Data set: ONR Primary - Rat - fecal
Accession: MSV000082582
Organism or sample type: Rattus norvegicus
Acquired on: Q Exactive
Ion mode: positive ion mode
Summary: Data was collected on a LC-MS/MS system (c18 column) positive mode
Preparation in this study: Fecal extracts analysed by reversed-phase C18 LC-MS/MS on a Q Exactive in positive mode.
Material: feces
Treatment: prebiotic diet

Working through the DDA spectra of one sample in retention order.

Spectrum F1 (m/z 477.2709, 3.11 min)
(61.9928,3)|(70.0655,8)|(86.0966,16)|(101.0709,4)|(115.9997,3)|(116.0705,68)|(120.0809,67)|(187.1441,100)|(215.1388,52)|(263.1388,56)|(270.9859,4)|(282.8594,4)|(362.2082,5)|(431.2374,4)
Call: Assigned ions: 263.1388 C14H19N2O3+, 215.1388 C10H19N2O3+, 187.1441 C9H19N2O2+, 120.0809 C8H10N+, 116.0705 C5H10NO2+, 86.0966 C5H12N+. Ion C24H37N4O6+, likely [M+H]+ of C24H36N4O6; structure open. Confidence 0.98.
Structure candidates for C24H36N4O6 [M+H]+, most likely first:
- CCC(C)C(NC(=O)C(N)C(C)O)C(=O)NC(Cc1ccccc1)C(=O)N1CCCC1C(=O)O (in silico) (0.19)
- CC(C)CC(NC(=O)C(N)C(C)O)C(=O)NC(Cc1ccccc1)C(=O)N1CCCC1C(=O)O (in silico) (0.03)
- something else (0.78)

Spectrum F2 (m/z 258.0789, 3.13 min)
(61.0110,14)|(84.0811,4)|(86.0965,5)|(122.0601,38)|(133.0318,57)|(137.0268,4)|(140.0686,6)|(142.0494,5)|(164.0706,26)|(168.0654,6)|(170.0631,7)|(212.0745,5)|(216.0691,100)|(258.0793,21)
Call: Ion C11H16NO4S+; neutral C11H15NO4S, RDBE 5; structure open.

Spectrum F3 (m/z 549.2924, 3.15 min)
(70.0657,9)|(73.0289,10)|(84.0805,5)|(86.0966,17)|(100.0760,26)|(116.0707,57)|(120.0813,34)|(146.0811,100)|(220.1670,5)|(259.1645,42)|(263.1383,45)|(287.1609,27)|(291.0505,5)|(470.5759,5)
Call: Assigned ions: 146.0811 C6H12NO3+, 116.0707 C5H10NO2+. Ion C27H41N4O8+, likely [M+H]+ of C27H40N4O8; structure open. Confidence 0.96.

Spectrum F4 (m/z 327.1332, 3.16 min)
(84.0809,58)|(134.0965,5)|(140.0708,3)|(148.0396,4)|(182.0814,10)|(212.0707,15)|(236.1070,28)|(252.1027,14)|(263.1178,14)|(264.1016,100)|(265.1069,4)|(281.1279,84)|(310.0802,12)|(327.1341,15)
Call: Ion C18H19N2O4+, likely [M+H]+ of C18H18N2O4; structure open. Confidence 0.82.
Structure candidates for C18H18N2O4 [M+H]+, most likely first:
- NC(CCCCN1C(=O)c2cccc3cccc(c23)C1=O)C(=O)O (in silico) (0.18)
- something else (0.82)

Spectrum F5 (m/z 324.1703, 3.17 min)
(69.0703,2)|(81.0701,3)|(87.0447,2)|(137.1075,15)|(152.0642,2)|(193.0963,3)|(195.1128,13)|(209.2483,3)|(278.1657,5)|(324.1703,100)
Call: Assigned ions: 278.1657 C18H20N3+, 195.1128 C10H15N2O2+, 193.0963 C10H13N2O2+, 137.1075 C8H13N2+, 87.0447 C4H7O2+, 81.0701 C6H9+. Ion C19H22N3O2+, likely [M+H]+ of C19H21N3O2; structure open. Confidence 0.71.
Structure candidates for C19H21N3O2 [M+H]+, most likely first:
- CC(O)C(CCc1cccc2ccccc12)n1cnc(C(N)=O)c1 (0.17)
- something else (0.83)

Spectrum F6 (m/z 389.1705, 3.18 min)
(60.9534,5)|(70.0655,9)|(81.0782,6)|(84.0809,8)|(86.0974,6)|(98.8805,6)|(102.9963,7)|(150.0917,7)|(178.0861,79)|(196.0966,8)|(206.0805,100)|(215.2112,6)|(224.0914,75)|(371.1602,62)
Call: The ion is C20H25N2O6+. Class: Carboxylic acids and derivatives. Confidence 0.91.

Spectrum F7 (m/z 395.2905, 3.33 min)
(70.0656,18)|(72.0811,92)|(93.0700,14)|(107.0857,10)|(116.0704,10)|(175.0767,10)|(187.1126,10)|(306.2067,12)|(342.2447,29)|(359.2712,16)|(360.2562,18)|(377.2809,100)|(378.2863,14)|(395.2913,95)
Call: Peaks explained: 377.2809 C22H37N2O3+, 342.2447 C22H32NO2+, 72.0811 C4H10N+, 70.0656 C4H8N+. Ion C22H39N2O4+, likely [M+H]+ of C22H38N2O4; structure open. Confidence 0.89.

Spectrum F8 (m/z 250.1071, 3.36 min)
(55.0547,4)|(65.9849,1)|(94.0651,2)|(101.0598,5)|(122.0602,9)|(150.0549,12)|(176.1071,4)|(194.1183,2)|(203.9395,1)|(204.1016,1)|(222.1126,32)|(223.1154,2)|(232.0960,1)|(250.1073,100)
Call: Peaks explained: 222.1126 C12H16NO3+, 176.1071 C11H14NO+, 150.0549 C8H8NO2+, 122.0602 C7H8NO+, 101.0598 C5H9O2+, 55.0547 C4H7+. The ion is C13H16NO4+. Confidence 1.00.

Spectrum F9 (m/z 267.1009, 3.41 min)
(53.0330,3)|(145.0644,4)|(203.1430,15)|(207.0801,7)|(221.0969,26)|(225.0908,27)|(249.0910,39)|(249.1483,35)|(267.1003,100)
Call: Main product ions: 249.0910 C17H13O2+, 225.0908 C15H13O2+. The ion is C17H15O3+. Confidence 1.00.

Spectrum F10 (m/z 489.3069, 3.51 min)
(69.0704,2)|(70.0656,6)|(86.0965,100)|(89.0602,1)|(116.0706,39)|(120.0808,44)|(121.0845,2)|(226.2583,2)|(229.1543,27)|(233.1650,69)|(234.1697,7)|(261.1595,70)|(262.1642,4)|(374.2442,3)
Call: The ion is C26H41N4O5+. Class: Polypeptides. Confidence 1.00.

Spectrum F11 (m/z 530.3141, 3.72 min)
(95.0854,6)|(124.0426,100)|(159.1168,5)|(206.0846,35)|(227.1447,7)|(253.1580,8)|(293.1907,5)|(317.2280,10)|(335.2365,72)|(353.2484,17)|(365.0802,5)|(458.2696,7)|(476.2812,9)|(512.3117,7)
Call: No confident match or formula.

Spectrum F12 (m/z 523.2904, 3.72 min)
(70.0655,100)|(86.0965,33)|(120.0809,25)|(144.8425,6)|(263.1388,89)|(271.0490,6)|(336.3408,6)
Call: Ion C29H39N4O5+, likely [M+H]+ of C29H38N4O5; structure open. Confidence 0.98.
Structure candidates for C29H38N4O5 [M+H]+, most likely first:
- CCC(C)C(NC(=O)C(N)Cc1ccccc1)C(=O)N1CCCC1C(=O)NC(Cc1ccccc1)C(=O)O (in silico) (0.05)
- CC(C)CC(N)C(=O)NC(Cc1ccccc1)C(=O)N1CCCC1C(=O)NC(Cc1ccccc1)C(=O)O (in silico) (0.05)
- CC(C)CC(NC(=O)C(N)Cc1ccccc1)C(=O)N1CCCC1C(=O)NC(Cc1ccccc1)C(=O)O (in silico) (0.03)
- something else (0.87)

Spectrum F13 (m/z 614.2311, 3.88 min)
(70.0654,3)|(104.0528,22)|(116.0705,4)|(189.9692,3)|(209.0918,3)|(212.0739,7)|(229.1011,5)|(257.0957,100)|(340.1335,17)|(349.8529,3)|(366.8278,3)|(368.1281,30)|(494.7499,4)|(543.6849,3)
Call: Unknown.

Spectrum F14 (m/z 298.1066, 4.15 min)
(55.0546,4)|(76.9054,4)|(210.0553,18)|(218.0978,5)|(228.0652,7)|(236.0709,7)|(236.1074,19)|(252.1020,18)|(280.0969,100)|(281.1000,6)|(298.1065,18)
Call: Fragments: 280.0969 C17H14NO3+, 252.1020 C16H14NO2+, 236.1074 C16H14NO+, 210.0553 C13H8NO2+. Ion C17H16NO4+, likely [M+H]+ of C17H15NO4; structure open. Confidence 0.99.
Structure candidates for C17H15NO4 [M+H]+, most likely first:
- O=C(O)CCCCN1C(=O)c2cccc3cccc(c23)C1=O (in silico) (0.20)
- something else (0.80)

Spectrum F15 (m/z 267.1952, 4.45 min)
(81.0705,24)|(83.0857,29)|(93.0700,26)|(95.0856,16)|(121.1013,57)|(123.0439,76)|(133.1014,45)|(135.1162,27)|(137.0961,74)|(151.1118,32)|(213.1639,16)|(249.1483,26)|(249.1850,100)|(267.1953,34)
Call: The ion is C16H27O3+. Confidence 1.00.

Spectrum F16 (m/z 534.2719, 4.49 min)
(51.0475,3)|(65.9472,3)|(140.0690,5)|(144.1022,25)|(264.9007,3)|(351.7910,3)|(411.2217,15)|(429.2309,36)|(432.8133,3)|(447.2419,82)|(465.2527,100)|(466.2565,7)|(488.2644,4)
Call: No annotation.

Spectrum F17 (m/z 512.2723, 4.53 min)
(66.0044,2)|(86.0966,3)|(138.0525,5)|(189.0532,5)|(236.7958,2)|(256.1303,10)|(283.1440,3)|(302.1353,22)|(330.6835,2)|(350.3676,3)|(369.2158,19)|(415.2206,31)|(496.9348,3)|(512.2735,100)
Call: Ion C26H39N3NaO6+, likely [M+Na]+ of C26H39N3O6; structure open. Class: Carboxylic acids and derivatives. Confidence 0.95.

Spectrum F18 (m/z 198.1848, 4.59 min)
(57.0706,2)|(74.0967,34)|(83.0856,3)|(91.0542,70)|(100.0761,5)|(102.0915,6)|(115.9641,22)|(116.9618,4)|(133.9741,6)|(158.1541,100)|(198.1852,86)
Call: Ion formula probably C12H24NO+. Confidence 0.74.

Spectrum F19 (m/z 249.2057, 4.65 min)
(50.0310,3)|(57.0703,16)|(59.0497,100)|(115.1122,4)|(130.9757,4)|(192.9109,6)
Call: Ion C13H29O4+, likely [M+H]+ of C13H28O4; structure open. Confidence 0.98.
Structure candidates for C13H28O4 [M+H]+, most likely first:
- Tri(propylene glycol) butyl ether, CCCCOCC(C)OCC(C)OCC(C)O (0.11)
- 2-[2-(2-butoxypropoxy)propoxy]propan-1-ol, CCCCOC(C)COC(C)COC(C)CO (0.04)
- 3-[3-(3-butoxypropoxy)propoxy]propan-1-ol, CCCCOCCCOCCCOCCCO (0.03)
- something else (0.82)

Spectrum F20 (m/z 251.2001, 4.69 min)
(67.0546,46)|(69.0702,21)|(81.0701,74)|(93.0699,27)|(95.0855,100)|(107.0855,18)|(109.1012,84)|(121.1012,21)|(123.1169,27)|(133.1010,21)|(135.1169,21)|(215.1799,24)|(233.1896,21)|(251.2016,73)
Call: Fragment formulas: 123.1169 C9H15+, 109.1012 C8H13+, 95.0855 C7H11+, 93.0699 C7H9+, 81.0701 C6H9+, 67.0546 C5H7+. The ion is C16H27O2+. Confidence 1.00.

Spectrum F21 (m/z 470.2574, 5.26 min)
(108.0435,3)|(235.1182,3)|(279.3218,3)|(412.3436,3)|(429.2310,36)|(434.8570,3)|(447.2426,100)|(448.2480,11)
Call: Not annotated.

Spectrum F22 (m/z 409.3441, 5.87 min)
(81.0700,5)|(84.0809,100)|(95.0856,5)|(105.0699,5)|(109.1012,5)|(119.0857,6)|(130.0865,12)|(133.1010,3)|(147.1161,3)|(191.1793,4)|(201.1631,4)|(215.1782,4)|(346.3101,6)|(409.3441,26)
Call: Fragment formulas: 346.3101 C23H40NO+, 130.0865 C6H12NO2+, 119.0857 C9H11+, 84.0809 C5H10N+. Ion C24H45N2O3+, likely [M+H]+ of C24H44N2O3; structure open. Class: Carboxylic acids and derivatives. Confidence 0.96.

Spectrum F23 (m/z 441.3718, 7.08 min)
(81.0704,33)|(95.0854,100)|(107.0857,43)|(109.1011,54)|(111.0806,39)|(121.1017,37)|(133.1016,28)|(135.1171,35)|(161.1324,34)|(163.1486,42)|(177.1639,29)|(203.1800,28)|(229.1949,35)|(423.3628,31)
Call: Fragments: 163.1486 C12H19+, 109.1011 C8H13+, 107.0857 C8H11+, 95.0854 C7H11+. Ion C30H49O2+, likely [M+H]+ of C30H48O2; structure open. Confidence 0.81.
Structure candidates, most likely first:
- Soyaspongenol C, CC1(C)C=CC2(C)CCC3(C)C(=CCC4C5(C)CCC(O)C(C)(CO)C5CCC43C)C2C1 as [M+H]+ (0.29)
- soyasapogenol B, CC1(C)CC(O)C2(C)CCC3(C)C(=CCC4C5(C)CCC(O)C(C)(CO)C5CCC43C)C2C1 as [M+H-H2O]+ (0.08)
- CC1C(=O)CCC2C1(C)CCC1C2(C)CCC2(C)C3CC(C)(CO)CCC3(CO)CCC12C as [M+H-H2O]+ (0.03)
- something else (0.60)

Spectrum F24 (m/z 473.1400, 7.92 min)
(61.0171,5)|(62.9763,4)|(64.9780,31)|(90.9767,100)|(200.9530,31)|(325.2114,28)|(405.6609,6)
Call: Unknown.

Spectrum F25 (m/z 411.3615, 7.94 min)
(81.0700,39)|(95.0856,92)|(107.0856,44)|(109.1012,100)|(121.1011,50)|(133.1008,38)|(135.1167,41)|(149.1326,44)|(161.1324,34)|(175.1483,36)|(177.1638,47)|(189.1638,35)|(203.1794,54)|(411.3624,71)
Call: Peaks explained: 109.1012 C8H13+, 95.0856 C7H11+. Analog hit: 24(S)-hydroxycholesterol | CC(C)C(O)CCC(C)C1CCC2C3CC=C4CC(O)CCC4(C)C3CCC12C | [M+H-H2O]+ | delta +26.0157 | +C2H2. Ion formula C29H47O+. Reads as C2H2 more (two carbons and a double bond). The formula is firmer than the structure.

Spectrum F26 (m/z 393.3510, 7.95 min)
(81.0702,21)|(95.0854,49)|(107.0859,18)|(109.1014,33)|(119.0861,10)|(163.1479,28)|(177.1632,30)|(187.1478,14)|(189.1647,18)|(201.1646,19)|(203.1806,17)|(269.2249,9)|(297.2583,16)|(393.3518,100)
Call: The ion is C29H45+. Confidence 1.00.

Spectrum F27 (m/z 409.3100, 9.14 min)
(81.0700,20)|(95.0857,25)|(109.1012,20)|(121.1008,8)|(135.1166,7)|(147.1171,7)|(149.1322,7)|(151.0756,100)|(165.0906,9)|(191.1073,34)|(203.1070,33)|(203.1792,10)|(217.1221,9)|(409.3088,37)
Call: Assigned ions: 191.1073 C12H15O2+, 151.0756 C9H11O2+. The ion is C28H41O2+. Confidence 0.99.
Structure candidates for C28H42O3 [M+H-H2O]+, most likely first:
- 13'-Hydroxy-gamma-tocotrienol, CC(=CCCC(C)=CCCC(C)=CCCC1(C)CCc2cc(O)c(C)c(C)c2O1)CO (0.13)
- something else (0.87)

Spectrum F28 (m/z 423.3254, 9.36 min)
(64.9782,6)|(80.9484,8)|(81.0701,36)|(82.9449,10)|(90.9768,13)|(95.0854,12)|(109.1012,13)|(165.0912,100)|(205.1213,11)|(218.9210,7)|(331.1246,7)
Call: Assigned ions: 205.1213 C13H17O2+, 165.0912 C10H13O2+, 109.1012 C8H13+, 95.0854 C7H11+, 81.0701 C6H9+. The ion is C29H43O2+. Class: Prenol lipids. Confidence 1.00.
Structure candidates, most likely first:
- CC(C)=CCCC(C)=CC=CC(C)=CCCC1(C)CCc2c(C)c(O)c(C)c(C)c2O1 as [M+H]+ (0.18)
- Vatiquinone, CC(C)=CCCC(C)=CCCC(C)=CCCC(C)(O)CCC1=C(C)C(=O)C(C)=C(C)C1=O as [M+H-H2O]+ (0.18)
- something else (0.64)

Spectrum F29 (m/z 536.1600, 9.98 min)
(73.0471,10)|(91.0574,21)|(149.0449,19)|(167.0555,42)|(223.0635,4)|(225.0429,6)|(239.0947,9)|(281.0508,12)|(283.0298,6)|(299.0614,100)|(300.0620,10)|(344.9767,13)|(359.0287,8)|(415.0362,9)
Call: Unassigned.

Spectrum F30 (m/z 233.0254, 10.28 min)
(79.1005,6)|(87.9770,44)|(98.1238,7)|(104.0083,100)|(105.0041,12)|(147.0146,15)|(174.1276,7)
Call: No annotation.

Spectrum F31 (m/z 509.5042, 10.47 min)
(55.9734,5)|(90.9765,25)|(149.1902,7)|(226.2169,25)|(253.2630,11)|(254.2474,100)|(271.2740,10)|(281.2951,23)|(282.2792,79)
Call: Fragment formulas: 282.2792 C18H36NO+, 281.2951 C18H37N2+, 271.2740 C16H35N2O+, 254.2474 C16H32NO+, 253.2630 C16H33N2+, 226.2169 C14H28NO+. Ion C32H65N2O2+, likely [M+H]+ of C32H64N2O2; structure open. Confidence 0.91.
Structure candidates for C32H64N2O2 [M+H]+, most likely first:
- N-[2-(tetradecanoylamino)ethyl]hexadecanamide, CCCCCCCCCCCCCCCC(=O)NCCNC(=O)CCCCCCCCCCCCC (0.50)
- something else (0.50)
